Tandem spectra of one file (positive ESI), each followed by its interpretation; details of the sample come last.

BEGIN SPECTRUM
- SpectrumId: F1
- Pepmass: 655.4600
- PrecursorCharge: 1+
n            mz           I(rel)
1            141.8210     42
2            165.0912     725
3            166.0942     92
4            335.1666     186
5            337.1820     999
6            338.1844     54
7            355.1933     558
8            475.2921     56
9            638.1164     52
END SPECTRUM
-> No annotation. RT 7.0 min.

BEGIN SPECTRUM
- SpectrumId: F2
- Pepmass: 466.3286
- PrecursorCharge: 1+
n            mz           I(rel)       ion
1            84.0808      112          C5H10N+
2            155.0103     66           C3H8O5P+
3            294.3150     999          C20H40N+
4            295.3183     88
5            312.3253     474          C20H42NO+
6            392.2924     56           C20H43NO4P+ loss of C3H6O2
7            448.3181     178          C23H47NO5P+ loss of H2O
8            466.3296     188          precursor
END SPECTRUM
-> Ion C23H49NO6P+, likely [M+H]+ of C23H48NO6P; structure open. Class: Glycerophospholipids. RT 7.0 min.

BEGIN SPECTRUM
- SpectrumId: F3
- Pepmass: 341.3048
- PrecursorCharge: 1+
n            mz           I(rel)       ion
1            55.0547      196          C4H7+
2            57.0338      69           C3H5O+
3            57.0703      296          C4H9+
4            67.0545      269          C5H7+
5            69.0702      309          C5H9+
6            71.0857      177          C5H11+
7            75.0443      43           C3H7O2+
8            81.0700      802          C6H9+
9            83.0857      521          C6H11+
10           85.1012      162          C6H13+
11           86.0602      46
12           95.0855      999          C7H11+
13           97.1012      650          C7H13+
14           99.0804      177          C6H11O+
15           109.1012     601          C8H13+
16           111.1167     266          C8H15+
17           123.1165     334          C9H15+
18           130.0017     41
19           137.1323     79           C10H17+
20           151.1481     46           C11H19+
21           267.2674     358          C18H35O+ loss of C3H6O2
22           269.9569     41
23           341.3056     255          precursor
END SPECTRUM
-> Ion formula C21H41O3+; adduct and structure open. RT 7.0 min.

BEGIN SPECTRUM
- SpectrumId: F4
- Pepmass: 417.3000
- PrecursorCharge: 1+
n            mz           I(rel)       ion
1            69.0703      66           C5H9+
2            81.0700      108          C6H9+
3            83.0854      44           C6H11+
4            95.0853      187          C7H11+
5            107.0855     60           C8H11+
6            109.1013     57           C8H13+
7            123.0439     166          C7H7O2+
8            137.0597     48           C8H9O2+
9            149.0963     125          C10H13O+
10           163.1118     56           C11H15O+
11           165.0911     999          C10H13O2+
12           177.0911     170          C11H13O2+
13           191.1070     120          C12H15O2+
14           203.1070     129          C13H15O2+
15           205.1215     162          C13H17O2+
16           399.2889     143          C26H39O3+ loss of H2O
17           417.2969     44           precursor
END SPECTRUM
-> Ion formula C26H41O4+; adduct and structure open. Class: Prenol lipids. RT 7.0 min.

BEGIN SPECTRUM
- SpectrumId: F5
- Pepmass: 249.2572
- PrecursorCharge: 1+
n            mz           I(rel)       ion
1            55.0547      67           C4H7+
2            57.0703      44           C4H9+
3            67.0545      462          C5H7+
4            69.0701      202          C5H9+
5            81.0700      666          C6H9+
6            83.0857      136          C6H11+
7            95.0855      999          C7H11+
8            97.1012      161          C7H13+
9            109.1012     421          C8H13+
10           123.1168     169          C9H15+
END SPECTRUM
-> Ion formula C18H33+; adduct and structure open. RT 7.0 min.

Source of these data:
Source: Homo sapiens
Instrument: Q Exactive
Preparation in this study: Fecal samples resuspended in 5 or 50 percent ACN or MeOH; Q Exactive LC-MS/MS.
Material: feces
Extract: 5% acetonitrile
Data set: Fecal characterization test dataset
Accession: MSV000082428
